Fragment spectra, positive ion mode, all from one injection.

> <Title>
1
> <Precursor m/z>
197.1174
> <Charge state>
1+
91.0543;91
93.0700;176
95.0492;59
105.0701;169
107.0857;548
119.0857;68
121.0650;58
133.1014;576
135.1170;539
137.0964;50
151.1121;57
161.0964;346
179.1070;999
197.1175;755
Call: Neutral formula C11H16O3 ([M+H]+); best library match Loliolide, SMILES CC1(C)CC(O)CC2(C)OC(=O)C=C12. Class: Organoheterocyclic compounds / Benzofurans. Observed at 9.1 min.
Peaks:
- 91.0543 C7H7+
- 93.0700 C7H9+
- 95.0492 C6H7O+
- 105.0701 C8H9+ loss of C3H8O3
- 107.0857 C8H11+ loss of C3H6O3
- 119.0857 C9H11+ loss of C2H6O3
- 121.0650 C8H9O+ loss of C3H8O2
- 133.1014 C10H13+ loss of CH2O2 + H2O
- 135.1170 C10H15+ loss of CH2O3
- 137.0964 C9H13O+ loss of C2H4O2
- 151.1121 C10H15O+ loss of CH2O2
- 161.0964 C11H13O+ loss of 2 H2O
- 179.1070 C11H15O2+ loss of H2O
- 197.1175 C11H17O3+ (precursor)

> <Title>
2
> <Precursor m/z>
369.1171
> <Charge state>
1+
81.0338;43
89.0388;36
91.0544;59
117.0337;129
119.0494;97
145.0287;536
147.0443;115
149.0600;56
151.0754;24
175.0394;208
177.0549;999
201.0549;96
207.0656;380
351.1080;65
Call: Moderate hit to 4-Feruloylquinic acid, COc1cc(C=CC(=O)OC2C(O)CC(O)(C(=O)O)CC2O)ccc1O; C17H20O9 as [M+H]+. The formula is firmer than the structure. Ambiguous: 3-O-Feruloylquinic acid (COc1cc(C=CC(=O)OC2CC(O)(C(=O)O)CC(O)C2O)ccc1O) fits too. Belongs to Organooxygen compounds. Observed at 9.1 min.
Peaks:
- 89.0388 C7H5+
- 117.0337 C8H5O+
- 145.0287 C9H5O2+
- 149.0600 C9H9O2+
- 177.0549 C10H9O3+

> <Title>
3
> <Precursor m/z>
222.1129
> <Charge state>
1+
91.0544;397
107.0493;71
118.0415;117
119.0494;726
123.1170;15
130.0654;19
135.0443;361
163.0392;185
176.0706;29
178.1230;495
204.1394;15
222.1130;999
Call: Ion formula C12H16NO3+; adduct and structure open. Confidence 1.00. Observed at 9.1 min.
Peaks:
- 91.0544 C7H7+
- 107.0493 C7H7O+
- 118.0415 C8H6O+•
- 119.0494 C8H7O+
- 135.0443 C8H7O2+ loss of C4H9NO
- 163.0392 C9H7O3+ loss of C3H9N
- 178.1230 C11H16NO+ loss of CO2
- 222.1130 C12H16NO3+ (precursor)

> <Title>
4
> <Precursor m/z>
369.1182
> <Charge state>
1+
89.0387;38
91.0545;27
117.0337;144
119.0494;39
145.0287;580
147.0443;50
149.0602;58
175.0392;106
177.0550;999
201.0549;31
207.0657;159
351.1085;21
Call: Level 3: C17H20O9 | [M+H]+ | 4-Feruloylquinic acid or isomer | COc1cc(C=CC(=O)OC2C(O)CC(O)(C(=O)O)CC2O)ccc1O The isomer 3-O-Feruloylquinic acid (COc1cc(C=CC(=O)OC2CC(O)(C(=O)O)CC(O)C2O)ccc1O) fits about as well. Compound class: Organooxygen compounds. Observed at 9.1 min.
Peaks:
- 89.0387 C7H5+
- 117.0337 C8H5O+
- 145.0287 C9H5O2+
- 149.0602 C9H9O2+
- 177.0550 C10H9O3+

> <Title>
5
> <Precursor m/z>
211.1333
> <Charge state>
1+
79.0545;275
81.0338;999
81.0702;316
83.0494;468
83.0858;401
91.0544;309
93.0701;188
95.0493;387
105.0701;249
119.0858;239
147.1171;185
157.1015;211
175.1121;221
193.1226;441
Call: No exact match. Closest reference: Brassylic acid, O=C(O)CCCCCCCCCCCC(=O)O ([M+H-H2O]+ 227.1642), shifted by -16.0313 (-CH4). That gives C12H19O3+. The formula is firmer than the structure. Observed at 9.1 min.
Peaks:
- 79.0545 C6H7+
- 81.0338 C5H5O+
- 81.0702 C6H9+
- 83.0494 C5H7O+
- 83.0858 C6H11+
- 91.0544 C7H7+
- 93.0701 C7H9+
- 95.0493 C6H7O+
- 105.0701 C8H9+
- 119.0858 C9H11+ loss of C3H8O3
- 147.1171 C11H15+ loss of CH2O2 + H2O
- 157.1015 C12H13+ loss of 3 H2O
- 175.1121 C12H15O+ loss of 2 H2O
- 193.1226 C12H17O2+ loss of H2O

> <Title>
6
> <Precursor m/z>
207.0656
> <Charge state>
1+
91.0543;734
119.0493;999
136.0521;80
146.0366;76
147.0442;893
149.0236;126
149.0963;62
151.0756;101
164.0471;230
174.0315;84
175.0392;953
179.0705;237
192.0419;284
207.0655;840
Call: Ion formula C11H11O4+; adduct and structure open. Likely class: Cinnamic acids and derivatives. Confidence 1.00. Observed at 9.1 min.
Peaks:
- 91.0543 C7H7+
- 119.0493 C8H7O+ loss of C3H4O3
- 147.0442 C9H7O2+ loss of C2H4O2
- 149.0236 C8H5O3+ loss of C3H6O
- 151.0756 C9H11O2+ loss of C2O2
- 164.0471 C9H8O3+•
- 175.0392 C10H7O3+ loss of CH4O
- 179.0705 C10H11O3+ loss of CO
- 192.0419 C10H8O4+•
- 207.0655 C11H11O4+ (precursor)

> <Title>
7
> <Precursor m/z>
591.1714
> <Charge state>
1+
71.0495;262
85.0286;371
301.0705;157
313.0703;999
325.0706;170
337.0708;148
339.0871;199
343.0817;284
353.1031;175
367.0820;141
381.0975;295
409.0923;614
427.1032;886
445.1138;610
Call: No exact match. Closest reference: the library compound, CC1OC(c2c(O)cc3oc(-c4ccc(O)cc4)cc(=O)c3c2O)C(OC2OC(C)C(O)C(O)C2O)C(O)C1=O ([M+H]+ 561.1603), shifted by +30.0106 (+CH2O). That gives C28H30O14 ([M+H]+). Treat the relationship as a lead only. Observed at 9.2 min.
Peaks:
- 71.0495 C4H7O+
- 85.0286 C4H5O2+
- 301.0705 C16H13O6+
- 313.0703 C17H13O6+
- 325.0706 C18H13O6+
- 337.0708 C19H13O6+
- 339.0871 C19H15O6+
- 343.0817 C18H15O7+
- 353.1031 C20H17O6+
- 381.0975 C21H17O7+
- 409.0923 C22H17O8+
- 427.1032 C22H19O9+
- 445.1138 C22H21O10+

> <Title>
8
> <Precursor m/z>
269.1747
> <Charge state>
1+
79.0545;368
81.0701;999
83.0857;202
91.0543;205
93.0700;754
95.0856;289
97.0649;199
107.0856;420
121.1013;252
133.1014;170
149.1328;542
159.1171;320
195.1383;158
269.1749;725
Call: Ion formula C15H25O4+; adduct and structure open. Confidence 1.00. Observed at 9.3 min.
Peaks:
- 79.0545 C6H7+
- 81.0701 C6H9+
- 83.0857 C6H11+
- 91.0543 C7H7+
- 93.0700 C7H9+
- 95.0856 C7H11+
- 97.0649 C6H9O+
- 107.0856 C8H11+
- 121.1013 C9H13+
- 133.1014 C10H13+
- 149.1328 C11H17+
- 159.1171 C12H15+
- 195.1383 C12H19O2+ loss of C3H6O2
- 269.1749 C15H25O4+ (precursor)

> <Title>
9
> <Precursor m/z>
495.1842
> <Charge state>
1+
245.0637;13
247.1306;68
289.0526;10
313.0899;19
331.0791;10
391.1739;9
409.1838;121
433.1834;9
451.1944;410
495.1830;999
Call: C22H32NaO11+; most likely C22H32O11 as [M+Na]+. No structure assigned. Confidence 0.95. Observed at 9.3 min.
Peaks:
- 247.1306 C13H20NaO3+
- 313.0899 C12H18NaO8+
- 409.1838 C19H30NaO8+ loss of C3H2O3
- 451.1944 C21H32NaO9+ loss of CO2
- 495.1830 C22H32NaO11+ (precursor)

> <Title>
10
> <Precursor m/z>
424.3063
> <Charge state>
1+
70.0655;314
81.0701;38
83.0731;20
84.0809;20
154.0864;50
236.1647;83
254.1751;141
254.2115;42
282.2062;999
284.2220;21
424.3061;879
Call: Tentative composition C24H42NO5+. Confidence 0.78. Observed at 9.4 min.
Peaks:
- 70.0655 C4H8N+
- 154.0864 C8H12NO2+
- 236.1647 C14H22NO2+
- 254.1751 C14H24NO3+
- 254.2115 C15H28NO2+
- 282.2062 C16H28NO3+
- 424.3061 C24H42NO5+ (precursor)

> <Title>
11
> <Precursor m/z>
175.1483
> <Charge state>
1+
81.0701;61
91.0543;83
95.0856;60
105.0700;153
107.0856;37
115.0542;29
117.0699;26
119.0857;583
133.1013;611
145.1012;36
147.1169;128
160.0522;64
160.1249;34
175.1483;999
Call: Ion formula C13H19+; adduct and structure open. Confidence 1.00. Observed at 9.4 min.
Peaks:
- 81.0701 C6H9+ loss of C7H10
- 91.0543 C7H7+ loss of C6H12
- 95.0856 C7H11+ loss of C6H8
- 105.0700 C8H9+ loss of C5H10
- 107.0856 C8H11+ loss of C5H8
- 117.0699 C9H9+ loss of C4H10
- 119.0857 C9H11+ loss of C4H8
- 133.1013 C10H13+ loss of C3H6
- 145.1012 C11H13+ loss of C2H6
- 147.1169 C11H15+ loss of C2H4
- 175.1483 C13H19+ (precursor)
Candidates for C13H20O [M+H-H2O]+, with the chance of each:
- 2,5,5-trimethyl-1,3,6,7-tetrahydronaphthalen-2-ol, CC1(O)CC=C2C(=CCCC2(C)C)C1: 12%
- CC1=CC2=CC(O)CC(C)(C)C2CC1 (in silico): 3%
- other: 85%

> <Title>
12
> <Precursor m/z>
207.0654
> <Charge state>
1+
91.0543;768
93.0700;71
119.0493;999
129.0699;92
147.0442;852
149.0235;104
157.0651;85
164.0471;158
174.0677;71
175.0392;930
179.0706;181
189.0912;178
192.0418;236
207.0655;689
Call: Ion formula C11H11O4+; adduct and structure open. Likely class: Cinnamic acids and derivatives. Confidence 1.00. Observed at 9.4 min.
Peaks:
- 91.0543 C7H7+
- 93.0700 C7H9+
- 119.0493 C8H7O+ loss of C3H4O3
- 129.0699 C10H9+ loss of CH2O4
- 147.0442 C9H7O2+ loss of C2H4O2
- 149.0235 C8H5O3+ loss of C3H6O
- 164.0471 C9H8O3+•
- 175.0392 C10H7O3+ loss of CH4O
- 179.0706 C10H11O3+ loss of CO
- 192.0418 C10H8O4+•
- 207.0655 C11H11O4+ (precursor)

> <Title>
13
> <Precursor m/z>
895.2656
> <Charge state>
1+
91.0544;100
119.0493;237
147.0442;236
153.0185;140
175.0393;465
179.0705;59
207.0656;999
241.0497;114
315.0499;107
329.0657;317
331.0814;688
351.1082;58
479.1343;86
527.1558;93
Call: Unassigned. Observed at 9.5 min.

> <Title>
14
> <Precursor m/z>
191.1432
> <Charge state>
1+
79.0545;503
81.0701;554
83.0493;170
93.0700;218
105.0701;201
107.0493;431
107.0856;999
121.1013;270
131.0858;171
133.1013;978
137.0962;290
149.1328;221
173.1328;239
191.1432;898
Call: Ion formula C13H19O+; adduct and structure open. Confidence 1.00. Observed at 9.6 min.
Peaks:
- 79.0545 C6H7+
- 81.0701 C6H9+
- 83.0493 C5H7O+
- 93.0700 C7H9+ loss of C6H10O
- 105.0701 C8H9+ loss of C5H10O
- 107.0493 C7H7O+ loss of C6H12
- 107.0856 C8H11+ loss of C5H8O
- 121.1013 C9H13+ loss of C4H6O
- 131.0858 C10H11+ loss of C3H8O
- 133.1013 C10H13+ loss of C3H6O
- 137.0962 C9H13O+ loss of C4H6
- 149.1328 C11H17+ loss of C2H2O
- 173.1328 C13H17+ loss of H2O
- 191.1432 C13H19O+ (precursor)

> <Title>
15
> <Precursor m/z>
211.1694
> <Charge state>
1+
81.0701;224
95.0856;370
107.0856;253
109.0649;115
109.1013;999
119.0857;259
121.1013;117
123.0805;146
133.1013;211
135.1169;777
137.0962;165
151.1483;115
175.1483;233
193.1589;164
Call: Ion formula C13H23O2+; adduct and structure open. Confidence 1.00. Observed at 9.6 min.
Peaks:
- 81.0701 C6H9+
- 95.0856 C7H11+
- 107.0856 C8H11+
- 109.0649 C7H9O+
- 109.1013 C8H13+
- 121.1013 C9H13+ loss of C4H10O2
- 123.0805 C8H11O+ loss of C5H12O
- 133.1013 C10H13+ loss of C3H10O2
- 135.1169 C10H15+ loss of C3H8O2
- 137.0962 C9H13O+ loss of C4H10O
- 151.1483 C11H19+ loss of C2H4O2
- 175.1483 C13H19+ loss of 2 H2O
- 193.1589 C13H21O+ loss of H2O

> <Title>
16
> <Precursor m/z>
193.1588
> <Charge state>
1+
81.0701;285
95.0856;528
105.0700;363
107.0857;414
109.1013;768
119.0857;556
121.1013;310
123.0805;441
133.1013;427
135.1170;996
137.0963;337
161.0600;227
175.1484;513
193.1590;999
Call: Ion formula C13H21O+; adduct and structure open. Confidence 1.00. Observed at 9.6 min.
Peaks:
- 81.0701 C6H9+
- 95.0856 C7H11+ loss of C6H10O
- 105.0700 C8H9+ loss of C5H12O
- 107.0857 C8H11+ loss of C5H10O
- 109.1013 C8H13+ loss of C5H8O
- 119.0857 C9H11+ loss of C4H10O
- 121.1013 C9H13+ loss of C4H8O
- 123.0805 C8H11O+ loss of C5H10
- 133.1013 C10H13+ loss of C3H8O
- 135.1170 C10H15+ loss of C3H6O
- 137.0963 C9H13O+ loss of C4H8
- 175.1484 C13H19+ loss of H2O
- 193.1590 C13H21O+ (precursor)

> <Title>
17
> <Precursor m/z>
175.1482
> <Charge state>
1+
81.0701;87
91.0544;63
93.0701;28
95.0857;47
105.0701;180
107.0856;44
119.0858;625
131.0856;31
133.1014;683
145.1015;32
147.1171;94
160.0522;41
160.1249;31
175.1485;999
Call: Ion formula C13H19+; adduct and structure open. Confidence 1.00. Observed at 9.6 min.
Peaks:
- 81.0701 C6H9+ loss of C7H10
- 91.0544 C7H7+ loss of C6H12
- 93.0701 C7H9+ loss of C6H10
- 95.0857 C7H11+ loss of C6H8
- 105.0701 C8H9+ loss of C5H10
- 107.0856 C8H11+ loss of C5H8
- 119.0858 C9H11+ loss of C4H8
- 131.0856 C10H11+ loss of C3H8
- 133.1014 C10H13+ loss of C3H6
- 145.1015 C11H13+ loss of C2H6
- 147.1171 C11H15+ loss of C2H4
- 175.1485 C13H19+ (precursor)
Candidates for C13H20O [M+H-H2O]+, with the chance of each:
- 2,5,5-trimethyl-1,3,6,7-tetrahydronaphthalen-2-ol, CC1(O)CC=C2C(=CCCC2(C)C)C1: 12%
- CC1=CC2=CC(O)CC(C)(C)C2CC1 (in silico): 3%
- other: 85%

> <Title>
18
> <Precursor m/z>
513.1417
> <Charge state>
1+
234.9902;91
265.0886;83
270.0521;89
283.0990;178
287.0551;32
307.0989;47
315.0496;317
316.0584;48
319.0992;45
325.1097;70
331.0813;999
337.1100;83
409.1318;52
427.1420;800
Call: No annotation. Observed at 9.6 min.

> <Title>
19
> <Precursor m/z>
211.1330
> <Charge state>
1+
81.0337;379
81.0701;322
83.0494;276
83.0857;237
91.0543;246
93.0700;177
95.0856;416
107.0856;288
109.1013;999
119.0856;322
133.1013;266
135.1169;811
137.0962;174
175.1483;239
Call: Ion formula C12H19O3+; adduct and structure open. Confidence 1.00. Observed at 9.7 min.
Peaks:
- 81.0337 C5H5O+
- 81.0701 C6H9+
- 83.0494 C5H7O+
- 83.0857 C6H11+
- 91.0543 C7H7+
- 93.0700 C7H9+
- 95.0856 C7H11+
- 107.0856 C8H11+
- 109.1013 C8H13+
- 119.0856 C9H11+ loss of C3H8O3
- 133.1013 C10H13+ loss of C2H6O3
- 135.1169 C10H15+ loss of C2H4O3
- 137.0962 C9H13O+ loss of C3H6O2

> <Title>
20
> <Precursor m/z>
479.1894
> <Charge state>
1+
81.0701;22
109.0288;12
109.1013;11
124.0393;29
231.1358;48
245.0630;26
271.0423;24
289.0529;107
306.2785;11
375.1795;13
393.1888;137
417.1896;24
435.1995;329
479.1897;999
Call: C22H32NaO10+; most likely C22H32O10 as [M+Na]+. No structure assigned. Confidence 0.95. Observed at 9.7 min.
Peaks:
- 81.0701 C6H9+
- 231.1358 C13H20NaO2+
- 245.0630 C8H14NaO7+
- 271.0423 C9H12NaO8+
- 289.0529 C9H14NaO9+
- 393.1888 C19H30NaO7+ loss of C3H2O3
- 417.1896 C21H30NaO7+ loss of CH2O3
- 435.1995 C21H32NaO8+ loss of CO2
- 479.1897 C22H32NaO10+ (precursor)
Candidates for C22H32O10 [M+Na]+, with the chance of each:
- CC1=CC(=O)CC(C)(C)C1C=CC(C)OC1OC(COC(=O)CC(=O)O)C(O)C(O)C1O (in silico): 16%
- other: 84%

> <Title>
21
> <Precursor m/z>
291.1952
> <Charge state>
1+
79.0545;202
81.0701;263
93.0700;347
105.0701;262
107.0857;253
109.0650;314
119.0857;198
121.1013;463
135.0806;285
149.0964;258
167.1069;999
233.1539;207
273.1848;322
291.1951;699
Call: Ion formula C18H27O3+; adduct and structure open. Confidence 1.00. Observed at 9.7 min.
Peaks:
- 79.0545 C6H7+
- 81.0701 C6H9+
- 93.0700 C7H9+
- 105.0701 C8H9+
- 107.0857 C8H11+
- 109.0650 C7H9O+
- 119.0857 C9H11+
- 121.1013 C9H13+
- 135.0806 C9H11O+
- 149.0964 C10H13O+
- 167.1069 C10H15O2+
- 233.1539 C15H21O2+ loss of C3H6O
- 273.1848 C18H25O2+ loss of H2O
- 291.1951 C18H27O3+ (precursor)

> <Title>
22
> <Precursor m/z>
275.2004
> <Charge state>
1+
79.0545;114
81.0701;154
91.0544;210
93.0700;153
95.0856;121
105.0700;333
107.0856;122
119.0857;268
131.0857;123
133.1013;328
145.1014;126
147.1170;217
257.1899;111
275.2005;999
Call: Ion formula C18H27O2+; adduct and structure open. Confidence 1.00. Observed at 9.8 min.
Peaks:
- 79.0545 C6H7+
- 81.0701 C6H9+
- 91.0544 C7H7+
- 93.0700 C7H9+
- 95.0856 C7H11+
- 105.0700 C8H9+
- 107.0856 C8H11+
- 119.0857 C9H11+
- 131.0857 C10H11+
- 133.1013 C10H13+
- 145.1014 C11H13+
- 147.1170 C11H15+
- 257.1899 C18H25O+ loss of H2O
- 275.2005 C18H27O2+ (precursor)

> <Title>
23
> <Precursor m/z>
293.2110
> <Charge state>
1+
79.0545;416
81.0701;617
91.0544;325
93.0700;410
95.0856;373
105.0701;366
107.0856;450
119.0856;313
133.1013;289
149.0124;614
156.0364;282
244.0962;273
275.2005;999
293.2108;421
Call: Ion formula C18H29O3+; adduct and structure open. Likely class: Fatty Acyls. Confidence 1.00. Observed at 9.8 min.
Peaks:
- 79.0545 C6H7+
- 81.0701 C6H9+
- 91.0544 C7H7+
- 93.0700 C7H9+
- 95.0856 C7H11+
- 105.0701 C8H9+
- 107.0856 C8H11+
- 119.0856 C9H11+
- 133.1013 C10H13+
- 275.2005 C18H27O2+ loss of H2O
- 293.2108 C18H29O3+ (precursor)

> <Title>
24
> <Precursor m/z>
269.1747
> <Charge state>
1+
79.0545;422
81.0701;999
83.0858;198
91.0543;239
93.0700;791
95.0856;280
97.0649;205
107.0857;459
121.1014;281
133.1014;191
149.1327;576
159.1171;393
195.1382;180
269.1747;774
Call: Ion formula C15H25O4+; adduct and structure open. Confidence 1.00. Observed at 9.8 min.
Peaks:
- 79.0545 C6H7+
- 81.0701 C6H9+
- 83.0858 C6H11+
- 91.0543 C7H7+
- 93.0700 C7H9+
- 95.0856 C7H11+
- 97.0649 C6H9O+
- 107.0857 C8H11+
- 121.1014 C9H13+
- 133.1014 C10H13+
- 149.1327 C11H17+
- 159.1171 C12H15+
- 195.1382 C12H19O2+ loss of C3H6O2
- 269.1747 C15H25O4+ (precursor)

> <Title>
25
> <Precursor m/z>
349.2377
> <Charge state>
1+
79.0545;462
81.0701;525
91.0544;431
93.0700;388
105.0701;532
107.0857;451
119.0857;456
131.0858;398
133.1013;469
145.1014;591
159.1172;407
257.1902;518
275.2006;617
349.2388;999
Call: Ion formula C21H33O4+; adduct and structure open. Confidence 1.00. Observed at 9.8 min.
Peaks:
- 79.0545 C6H7+
- 81.0701 C6H9+
- 91.0544 C7H7+
- 93.0700 C7H9+
- 105.0701 C8H9+
- 107.0857 C8H11+
- 119.0857 C9H11+
- 131.0858 C10H11+
- 133.1013 C10H13+
- 145.1014 C11H13+
- 159.1172 C12H15+
- 257.1902 C18H25O+ loss of C3H8O3
- 275.2006 C18H27O2+ loss of C3H6O2
- 349.2388 C21H33O4+ (precursor)

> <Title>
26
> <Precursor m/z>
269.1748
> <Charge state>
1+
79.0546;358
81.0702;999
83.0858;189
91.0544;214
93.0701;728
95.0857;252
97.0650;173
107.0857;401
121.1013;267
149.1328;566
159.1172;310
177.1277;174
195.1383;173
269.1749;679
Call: Ion formula C15H25O4+; adduct and structure open. Confidence 1.00. Observed at 10.0 min.
Peaks:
- 79.0546 C6H7+
- 81.0702 C6H9+
- 83.0858 C6H11+
- 91.0544 C7H7+
- 93.0701 C7H9+
- 95.0857 C7H11+
- 97.0650 C6H9O+
- 107.0857 C8H11+
- 121.1013 C9H13+
- 149.1328 C11H17+
- 159.1172 C12H15+
- 177.1277 C12H17O+ loss of C3H8O3
- 195.1383 C12H19O2+ loss of C3H6O2
- 269.1749 C15H25O4+ (precursor)

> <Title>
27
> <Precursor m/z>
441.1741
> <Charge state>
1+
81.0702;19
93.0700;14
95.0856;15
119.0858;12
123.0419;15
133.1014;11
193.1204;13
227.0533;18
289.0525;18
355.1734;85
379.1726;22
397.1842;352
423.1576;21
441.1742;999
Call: C19H30NaO10+; most likely C19H30O10 as [M+Na]+. No structure assigned. Confidence 0.97. Observed at 10.0 min.
Peaks:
- 81.0702 C6H9+
- 95.0856 C7H11+
- 123.0419 C5H8NaO2+
- 227.0533 C8H12NaO6+
- 289.0525 C9H14NaO9+
- 355.1734 C16H28NaO7+ loss of C3H2O3
- 379.1726 C18H28NaO7+ loss of CH2O3
- 397.1842 C18H30NaO8+ loss of CO2
- 441.1742 C19H30NaO10+ (precursor)
Candidates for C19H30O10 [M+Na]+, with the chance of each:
- CC(C)C1=CC(OC2OC(COC(=O)CC(=O)O)C(O)C(O)C2O)C(C)(O)CC1: 12%
- C=CC(C)(O)CCC=C(C)COC1OC(COC(=O)CC(=O)O)C(O)C(O)C1O (in silico): 8%
- other: 80%

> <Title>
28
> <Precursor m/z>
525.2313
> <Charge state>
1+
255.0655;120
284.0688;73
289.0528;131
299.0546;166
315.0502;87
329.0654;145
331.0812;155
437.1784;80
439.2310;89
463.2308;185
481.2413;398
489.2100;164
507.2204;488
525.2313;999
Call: C24H38NaO11+; most likely C24H38O11 as [M+Na]+. No structure assigned. Confidence 0.92. Observed at 10.0 min.
Peaks:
- 255.0655 C15H11O4+
- 284.0688 C16H12O5+•
- 289.0528 C9H14NaO9+
- 437.1784 C20H30NaO9+ loss of C4H8O2
- 439.2310 C21H36NaO8+ loss of C3H2O3
- 463.2308 C23H36NaO8+ loss of CH2O3
- 481.2413 C23H38NaO9+ loss of CO2
- 507.2204 C24H36NaO10+ loss of H2O
- 525.2313 C24H38NaO11+ (precursor)

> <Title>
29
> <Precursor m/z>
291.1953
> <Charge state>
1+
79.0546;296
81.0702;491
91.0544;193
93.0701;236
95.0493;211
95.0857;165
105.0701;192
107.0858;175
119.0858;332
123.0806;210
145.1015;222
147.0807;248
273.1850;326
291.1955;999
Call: Ion formula C18H27O3+; adduct and structure open. Confidence 1.00. Observed at 10.1 min.
Peaks:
- 79.0546 C6H7+
- 81.0702 C6H9+
- 91.0544 C7H7+
- 93.0701 C7H9+
- 95.0493 C6H7O+
- 95.0857 C7H11+
- 105.0701 C8H9+
- 107.0858 C8H11+
- 119.0858 C9H11+
- 123.0806 C8H11O+
- 145.1015 C11H13+
- 147.0807 C10H11O+
- 273.1850 C18H25O2+ loss of H2O
- 291.1955 C18H27O3+ (precursor)

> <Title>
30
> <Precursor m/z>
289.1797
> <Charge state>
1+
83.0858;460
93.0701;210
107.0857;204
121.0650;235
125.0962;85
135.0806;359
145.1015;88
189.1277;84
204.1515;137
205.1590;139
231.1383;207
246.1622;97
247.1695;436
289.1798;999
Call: Ion formula C18H25O3+; adduct and structure open. Confidence 1.00. Observed at 10.1 min.
Peaks:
- 83.0858 C6H11+
- 93.0701 C7H9+
- 107.0857 C8H11+
- 121.0650 C8H9O+
- 125.0962 C8H13O+
- 135.0806 C9H11O+
- 145.1015 C11H13+
- 189.1277 C13H17O+
- 204.1515 C14H20O+•
- 205.1590 C14H21O+ loss of C4H4O2
- 231.1383 C15H19O2+ loss of C3H6O
- 246.1622 C16H22O2+•
- 247.1695 C16H23O2+ loss of C2H2O
- 289.1798 C18H25O3+ (precursor)

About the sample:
Study organism: Solanum lycopersicum
Instrument: Q Exactive
Material: soil
Method: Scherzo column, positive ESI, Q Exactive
Extract: methanol-water (1:1)
Title: Tomato Endophyte Positive Mode
Tags: Tomato, Endophyte
MassIVE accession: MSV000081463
